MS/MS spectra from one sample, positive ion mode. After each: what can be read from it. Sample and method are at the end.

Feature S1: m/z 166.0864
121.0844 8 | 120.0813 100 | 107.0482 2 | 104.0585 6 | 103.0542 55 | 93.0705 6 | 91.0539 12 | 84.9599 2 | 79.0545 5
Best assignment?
Level 2: Phenylalanine | C9H11NO2 | [M+H]+ | NC(Cc1ccccc1)C(=O)O. It comes off at 62 s.
Assigned peaks: 79.0545 C6H7+ (*c1ccccc1); 91.0539 C7H7+ benzyl/tropylium; 93.0705 C7H9+ (*Cc1ccccc1); 103.0542 C8H7+ (loss of CH5NO2); 120.0813 C8H10N+ phenylalanine immonium

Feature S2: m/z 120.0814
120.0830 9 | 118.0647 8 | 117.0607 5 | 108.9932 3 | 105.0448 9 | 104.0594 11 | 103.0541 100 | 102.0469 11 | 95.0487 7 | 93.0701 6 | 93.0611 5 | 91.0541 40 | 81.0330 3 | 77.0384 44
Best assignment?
Ion formula C8H10N+; adduct and structure open. May be an in-source fragment. It comes off at 62 s.
Assigned peaks: 77.0384 C6H5+ (loss of C2H5N); 91.0541 C7H7+ (loss of CH3N); 93.0701 C7H9+ (loss of HCN); 102.0469 C8H6+•; 103.0541 C8H7+ (loss of NH3)

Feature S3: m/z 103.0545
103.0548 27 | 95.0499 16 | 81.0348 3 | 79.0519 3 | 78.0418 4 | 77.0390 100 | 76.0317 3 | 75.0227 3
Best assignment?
Ion formula C8H7+; adduct and structure open. It comes off at 64 s.
Assigned peaks: 77.0390 C6H5+ (loss of C2H2); 103.0548 C8H7+ precursor

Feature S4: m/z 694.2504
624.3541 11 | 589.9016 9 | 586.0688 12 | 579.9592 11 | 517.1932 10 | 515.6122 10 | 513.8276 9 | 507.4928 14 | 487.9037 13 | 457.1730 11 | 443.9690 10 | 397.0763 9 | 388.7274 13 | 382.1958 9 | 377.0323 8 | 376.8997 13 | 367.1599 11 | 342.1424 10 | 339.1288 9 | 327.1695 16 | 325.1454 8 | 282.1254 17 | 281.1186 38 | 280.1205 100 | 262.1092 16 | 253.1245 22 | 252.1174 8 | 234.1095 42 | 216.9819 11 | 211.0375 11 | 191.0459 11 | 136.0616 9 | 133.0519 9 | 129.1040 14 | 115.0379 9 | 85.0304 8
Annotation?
No annotation. It comes off at 90 s.

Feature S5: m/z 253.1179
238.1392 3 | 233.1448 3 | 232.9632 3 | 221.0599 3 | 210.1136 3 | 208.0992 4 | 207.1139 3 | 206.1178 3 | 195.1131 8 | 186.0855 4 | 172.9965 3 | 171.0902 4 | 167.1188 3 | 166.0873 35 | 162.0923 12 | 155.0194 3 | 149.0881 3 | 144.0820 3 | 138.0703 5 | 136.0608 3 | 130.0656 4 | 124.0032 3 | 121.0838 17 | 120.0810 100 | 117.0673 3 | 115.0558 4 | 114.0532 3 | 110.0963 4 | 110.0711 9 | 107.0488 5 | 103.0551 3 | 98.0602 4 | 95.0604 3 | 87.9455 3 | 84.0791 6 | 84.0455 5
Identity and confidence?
Likely formula C12H16N2O4 ([M+H]+, ion C12H17N2O4+). It comes off at 100 s.
Structure candidates for C12H16N2O4 [M+H]+, most likely first: Ser-phe, NC(CO)C(=O)NC(Cc1ccccc1)C(=O)O, p=0.15; other, p=0.85
Assigned peaks: 98.0602 C5H8NO+; 107.0488 C7H7O+; 120.0810 C8H10N+; 130.0656 C9H8N+; 162.0923 C10H12NO+ (loss of C2H5NO3); 166.0873 C9H12NO2+ (loss of C3H5NO2); 195.1131 C10H15N2O2+ (loss of C2H2O2)

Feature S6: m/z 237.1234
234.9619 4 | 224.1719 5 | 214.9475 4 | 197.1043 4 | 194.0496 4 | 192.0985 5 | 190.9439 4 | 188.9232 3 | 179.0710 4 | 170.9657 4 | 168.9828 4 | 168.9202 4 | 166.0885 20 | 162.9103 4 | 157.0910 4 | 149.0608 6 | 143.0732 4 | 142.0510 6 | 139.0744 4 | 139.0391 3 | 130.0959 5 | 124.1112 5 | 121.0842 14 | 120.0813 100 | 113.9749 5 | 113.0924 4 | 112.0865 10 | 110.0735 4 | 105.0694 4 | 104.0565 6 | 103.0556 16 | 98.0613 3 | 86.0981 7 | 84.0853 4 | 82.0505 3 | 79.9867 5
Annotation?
Likely formula C12H16N2O3 ([M+H]+, ion C12H17N2O3+). It comes off at 115 s.
Structure candidates for C12H16N2O3 [M+H]+, most likely first: beta-Ala-Phe, NCCC(=O)NC(Cc1ccccc1)C(=O)O, p=0.23; Ala-phe, CC(N)C(=O)NC(Cc1ccccc1)C(=O)O, p=0.18; other, p=0.59
Assigned peaks: 105.0694 C8H9+; 120.0813 C8H10N+; 124.1112 C8H14N+; 149.0608 C9H9O2+ (loss of C3H8N2O); 179.0710 C10H11O3+ (loss of C2H6N2)

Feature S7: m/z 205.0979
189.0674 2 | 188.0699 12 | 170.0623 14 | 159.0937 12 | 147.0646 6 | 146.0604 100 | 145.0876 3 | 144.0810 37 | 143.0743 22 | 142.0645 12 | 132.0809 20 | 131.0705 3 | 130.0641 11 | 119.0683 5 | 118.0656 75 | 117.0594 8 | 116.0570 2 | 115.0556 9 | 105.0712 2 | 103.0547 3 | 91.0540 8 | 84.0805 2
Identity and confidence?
C11H12N2O2, seen as [M+H]+. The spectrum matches Tryptophan, NC(Cc1c[nH]c2ccccc12)C(=O)O (MSI level 2). No standard was run, so an isomer is possible. It comes off at 117 s.
Assigned peaks: 91.0540 C7H7+; 118.0656 C8H8N+ (*c1c[nH]c2ccccc12); 132.0809 C9H10N+ (*Cc1c[nH]c2ccccc12); 142.0645 C10H8N+ (loss of CH5NO2); 144.0810 C10H10N+ (loss of CH3NO2); 146.0604 C9H8NO+ (loss of C2H5NO); 188.0699 C11H10NO2+ (loss of NH3)

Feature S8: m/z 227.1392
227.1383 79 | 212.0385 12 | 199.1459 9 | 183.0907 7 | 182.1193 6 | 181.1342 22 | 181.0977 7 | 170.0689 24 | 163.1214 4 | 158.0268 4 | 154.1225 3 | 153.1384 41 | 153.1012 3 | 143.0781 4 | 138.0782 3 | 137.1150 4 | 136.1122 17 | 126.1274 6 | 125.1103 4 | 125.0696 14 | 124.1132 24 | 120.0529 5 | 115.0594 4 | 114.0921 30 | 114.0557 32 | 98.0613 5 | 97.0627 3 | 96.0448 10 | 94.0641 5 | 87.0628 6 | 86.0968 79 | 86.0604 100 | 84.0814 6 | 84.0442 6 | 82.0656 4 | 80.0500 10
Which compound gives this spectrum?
[M+H]+ of C11H18N2O3. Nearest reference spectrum cyclo(L-Leu-L-4-Hyp), CC(C)CC1NC(=O)C2CC(O)CN2C1=O; the fit is partial, so an isomer is as likely. It comes off at 147 s.
Assigned peaks: 80.0500 C5H6N+; 86.0604 C4H8NO+; 86.0968 C5H12N+; 114.0557 C5H8NO2+; 114.0921 C6H12NO+; 136.1122 C9H14N+ (loss of C2H5NO3); 153.1384 C9H17N2+ (loss of C2H2O3); 154.1225 C9H16NO+ (loss of C2H3NO2); 170.0689 C7H10N2O3+•; 181.1342 C10H17N2O+ (loss of CH2O2)

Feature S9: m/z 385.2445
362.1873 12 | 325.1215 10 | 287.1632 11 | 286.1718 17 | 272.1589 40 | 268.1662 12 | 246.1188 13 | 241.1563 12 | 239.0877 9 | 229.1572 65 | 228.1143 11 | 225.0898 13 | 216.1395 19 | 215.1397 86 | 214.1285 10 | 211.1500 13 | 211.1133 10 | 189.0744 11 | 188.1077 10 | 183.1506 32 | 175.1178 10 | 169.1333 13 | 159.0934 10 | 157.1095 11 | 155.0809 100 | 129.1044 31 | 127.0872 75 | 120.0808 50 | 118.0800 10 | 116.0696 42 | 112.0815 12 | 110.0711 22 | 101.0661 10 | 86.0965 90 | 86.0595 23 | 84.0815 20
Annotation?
Likely formula C18H32N4O5 ([M+H]+, ion C18H33N4O5+). It comes off at 147 s.
Structure candidates for C18H32N4O5 [M+H]+, most likely first: CC(C)CC(N)C(=O)NCC(=O)N1CCCC1C(=O)NC(C(=O)O)C(C)C (in silico), p=0.09; CCC(C)C(N)C(=O)NCC(=O)N1CCCC1C(=O)NC(C(=O)O)C(C)C (in silico), p=0.06; other, p=0.85
Assigned peaks: 84.0815 C5H10N+; 86.0595 C4H8NO+; 86.0965 C5H12N+; 110.0711 C5H8N3+; 120.0808 C8H10N+; 127.0872 C6H11N2O+; 155.0809 C7H11N2O2+; 169.1333 C9H17N2O+; 188.1077 C12H14NO+; 215.1397 C10H19N2O3+; 228.1143 C15H16O2+•; 268.1662 C13H22N3O3+; 287.1632 C16H21N3O2+•

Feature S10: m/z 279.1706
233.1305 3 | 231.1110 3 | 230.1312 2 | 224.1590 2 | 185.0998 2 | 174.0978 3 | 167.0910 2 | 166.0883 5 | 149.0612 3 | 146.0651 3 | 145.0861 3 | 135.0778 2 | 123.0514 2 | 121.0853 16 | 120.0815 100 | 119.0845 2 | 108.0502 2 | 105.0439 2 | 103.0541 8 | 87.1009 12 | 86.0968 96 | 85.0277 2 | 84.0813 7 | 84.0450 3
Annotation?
Formula C15H22N2O3, ion [M+H]+. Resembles H-Leu-Phe-OH (CC(C)CC(N)C(=O)NC(Cc1ccccc1)C(=O)O) but not peak for peak; possibly an isomer. It comes off at 150 s.
Assigned peaks: 84.0813 C5H10N+; 86.0968 C5H12N+; 103.0541 C8H7+; 120.0815 C8H10N+

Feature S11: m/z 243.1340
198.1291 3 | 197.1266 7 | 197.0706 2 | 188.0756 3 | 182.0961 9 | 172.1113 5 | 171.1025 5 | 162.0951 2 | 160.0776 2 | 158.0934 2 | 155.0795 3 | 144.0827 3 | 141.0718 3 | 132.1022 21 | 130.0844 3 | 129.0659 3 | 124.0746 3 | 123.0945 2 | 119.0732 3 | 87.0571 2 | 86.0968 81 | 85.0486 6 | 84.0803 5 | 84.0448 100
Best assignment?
Ion formula C11H19N2O4+; adduct and structure open. It comes off at 153 s.
Assigned peaks: 84.0448 C4H6NO+; 84.0803 C5H10N+; 86.0968 C5H12N+; 132.1022 C6H14NO2+; 171.1025 C9H15O3+ (loss of C2H4N2O)

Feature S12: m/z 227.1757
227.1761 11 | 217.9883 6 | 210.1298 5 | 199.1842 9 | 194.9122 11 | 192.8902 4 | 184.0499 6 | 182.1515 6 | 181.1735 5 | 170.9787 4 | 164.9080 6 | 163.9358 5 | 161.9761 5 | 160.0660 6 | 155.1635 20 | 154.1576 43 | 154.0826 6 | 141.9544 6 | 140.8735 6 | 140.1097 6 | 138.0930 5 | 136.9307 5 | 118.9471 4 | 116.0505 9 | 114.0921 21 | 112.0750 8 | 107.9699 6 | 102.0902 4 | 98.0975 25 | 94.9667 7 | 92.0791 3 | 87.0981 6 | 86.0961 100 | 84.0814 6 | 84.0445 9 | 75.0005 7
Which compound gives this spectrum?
Ion formula C12H23N2O2+; adduct and structure open. It comes off at 191 s.
Structure candidates, most likely first: Leucylleucine, CC(C)CC(N)C(=O)NC(CC(C)C)C(=O)O as [M+H-H2O]+, p=0.28; Cyclo(L-leucyl-leucyl), CC(C)CC1NC(=O)C(CC(C)C)NC1=O as [M+H]+, p=0.15; Cyclo-(Leu-Ile), CCC(C)C1N=C(O)C(CC(C)C)N=C1O as [M+H]+, p=0.05; other, p=0.52
Assigned peaks: 84.0445 C4H6NO+; 84.0814 C5H10N+; 86.0961 C5H12N+; 112.0750 C6H10NO+; 114.0921 C6H12NO+; 116.0505 C8H6N+; 227.1761 C12H23N2O2+ precursor

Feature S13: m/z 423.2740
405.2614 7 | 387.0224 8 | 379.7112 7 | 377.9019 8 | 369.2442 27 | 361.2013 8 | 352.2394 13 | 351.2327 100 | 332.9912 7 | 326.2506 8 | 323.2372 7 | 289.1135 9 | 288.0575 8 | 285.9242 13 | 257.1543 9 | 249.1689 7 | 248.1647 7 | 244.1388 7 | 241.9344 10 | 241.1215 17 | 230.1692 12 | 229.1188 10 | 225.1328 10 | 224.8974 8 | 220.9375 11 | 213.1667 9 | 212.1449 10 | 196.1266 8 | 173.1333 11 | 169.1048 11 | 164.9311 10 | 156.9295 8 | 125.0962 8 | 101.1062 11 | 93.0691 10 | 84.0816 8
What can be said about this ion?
Ion formula C24H39O6+; adduct and structure open. It comes off at 240 s.
Assigned peaks: 93.0691 C7H9+; 125.0962 C8H13O+; 173.1333 C13H17+; 225.1328 C9H21O6+; 249.1689 C12H25O5+; 323.2372 C23H31O+; 351.2327 C24H31O2+ (loss of H8O4); 352.2394 C24H32O2+•; 361.2013 C21H29O5+ (loss of C3H10O); 369.2442 C24H33O3+ (loss of 3 H2O)

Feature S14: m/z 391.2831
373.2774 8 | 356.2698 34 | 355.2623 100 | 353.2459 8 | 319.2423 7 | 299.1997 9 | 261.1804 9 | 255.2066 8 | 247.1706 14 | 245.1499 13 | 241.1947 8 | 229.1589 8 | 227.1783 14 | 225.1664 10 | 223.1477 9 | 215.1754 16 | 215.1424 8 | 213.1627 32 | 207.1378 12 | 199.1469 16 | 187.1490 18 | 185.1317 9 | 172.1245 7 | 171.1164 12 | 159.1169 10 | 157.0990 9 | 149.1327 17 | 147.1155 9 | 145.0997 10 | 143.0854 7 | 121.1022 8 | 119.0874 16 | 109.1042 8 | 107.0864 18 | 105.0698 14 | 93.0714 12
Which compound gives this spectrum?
[M+H-H2O]+ of C24H40O5: cholic acid, CC(CCC(=O)O)C1CCC2C3C(O)CC4CC(O)CCC4(C)C3CC(O)C12C, or an isomer much like it. It comes off at 290 s.
Structure candidates, most likely first: 3alpha,12alpha-Dihydroxy-5beta-chol-8-en-24-oic Acid, CC(CCC(=O)O)C1CCC2C3=C(CC(O)C21C)C1(C)CCC(O)CC1CC3 as [M+H]+, p=0.16; cholic acid, CC(CCC(=O)O)C1CCC2C3C(O)CC4CC(O)CCC4(C)C3CC(O)C12C as [M+H-H2O]+, p=0.10; avicholic acid, CC(CCC(=O)O)C1C(O)CC2C3C(O)CC4CC(O)CCC4(C)C3CCC21C as [M+H-H2O]+, p=0.03; other, p=0.71
Assigned peaks: 105.0698 C8H9+; 107.0864 C8H11+; 121.1022 C9H13+; 143.0854 C11H11+; 149.1327 C11H17+; 159.1169 C12H15+; 171.1164 C13H15+; 185.1317 C14H17+; 187.1490 C14H19+; 207.1378 C13H19O2+; 215.1424 C15H19O+; 229.1589 C16H21O+; 241.1947 C18H25+; 247.1706 C16H23O2+; 319.2423 C24H31+ (loss of H8O4); 355.2623 C24H35O2+ (loss of 2 H2O); 356.2698 C24H36O2+•

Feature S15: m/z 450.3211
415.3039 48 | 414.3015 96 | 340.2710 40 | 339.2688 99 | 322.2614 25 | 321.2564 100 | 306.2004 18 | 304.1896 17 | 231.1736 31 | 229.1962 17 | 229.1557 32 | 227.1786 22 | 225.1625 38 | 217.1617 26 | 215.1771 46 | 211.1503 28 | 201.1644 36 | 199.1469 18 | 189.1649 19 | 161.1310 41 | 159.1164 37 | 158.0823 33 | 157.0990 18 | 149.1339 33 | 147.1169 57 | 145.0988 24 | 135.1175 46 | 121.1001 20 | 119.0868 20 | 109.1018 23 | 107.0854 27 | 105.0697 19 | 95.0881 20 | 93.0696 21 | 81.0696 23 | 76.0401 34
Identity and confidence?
[M+H]+ of C26H43NO5: glycodeoxycholic acid, CC(CCC(=O)NCC(=O)O)C1CCC2C3CCC4CC(O)CCC4(C)C3CC(O)C12C, or an isomer much like it. Class: Steroids and steroid derivatives. It comes off at 306 s.
Structure candidates for C26H43NO5 [M+H]+, most likely first: glycodeoxycholic acid, CC(CCC(=O)NCC(=O)O)C1CCC2C3CCC4CC(O)CCC4(C)C3CC(O)C12C, p=0.44; other, p=0.56
Assigned peaks: 76.0401 C2H6NO2+; 81.0696 C6H9+; 93.0696 C7H9+; 105.0697 C8H9+; 107.0854 C8H11+; 109.1018 C8H13+; 135.1175 C10H15+; 147.1169 C11H15+; 158.0823 C7H12NO3+; 159.1164 C12H15+; 189.1649 C14H21+; 201.1644 C15H21+; 227.1786 C17H23+; 229.1962 C17H25+; 231.1736 C16H23O+; 304.1896 C18H26NO3+; 321.2564 C24H33+; 339.2688 C24H35O+; 414.3015 C26H40NO3+ (loss of 2 H2O)

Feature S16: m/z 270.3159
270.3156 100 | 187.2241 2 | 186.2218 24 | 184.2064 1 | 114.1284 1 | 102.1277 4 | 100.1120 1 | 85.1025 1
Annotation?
Ion formula C18H40N+; adduct and structure open. It comes off at 324 s.
Assigned peaks: 102.1277 C6H16N+; 184.2064 C12H26N+ (loss of C6H14); 186.2218 C12H28N+ (loss of C6H12); 270.3156 C18H40N+ precursor

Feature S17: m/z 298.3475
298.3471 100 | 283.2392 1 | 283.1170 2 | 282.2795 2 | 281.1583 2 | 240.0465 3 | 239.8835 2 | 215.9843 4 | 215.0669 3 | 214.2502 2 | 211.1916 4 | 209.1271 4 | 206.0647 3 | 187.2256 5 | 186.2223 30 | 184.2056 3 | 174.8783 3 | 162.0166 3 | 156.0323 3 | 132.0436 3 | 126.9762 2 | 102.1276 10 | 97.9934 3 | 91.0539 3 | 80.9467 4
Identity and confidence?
Ion formula C20H44N+; adduct and structure open. It comes off at 350 s.
Assigned peaks: 102.1276 C6H16N+; 184.2056 C12H26N+; 186.2223 C12H28N+; 298.3471 C20H44N+ precursor

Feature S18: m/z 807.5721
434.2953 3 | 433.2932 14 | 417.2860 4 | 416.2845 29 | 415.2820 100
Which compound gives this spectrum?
Ion formula C48H80NaO8+; adduct and structure open. Class: Steroids and steroid derivatives. It comes off at 353 s.
Assigned peaks: 415.2820 C24H40NaO4+

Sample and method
Organism: Prevotella sp. oral taxon 472
Instrument: maXis
Time: 72 h anaerobic incubation
Strain: Prevotella sp. F0295
Method: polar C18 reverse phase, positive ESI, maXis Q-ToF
Material: bacterial culture
Medium: fecal culture medium with bile salts
Extract: methanol
Project: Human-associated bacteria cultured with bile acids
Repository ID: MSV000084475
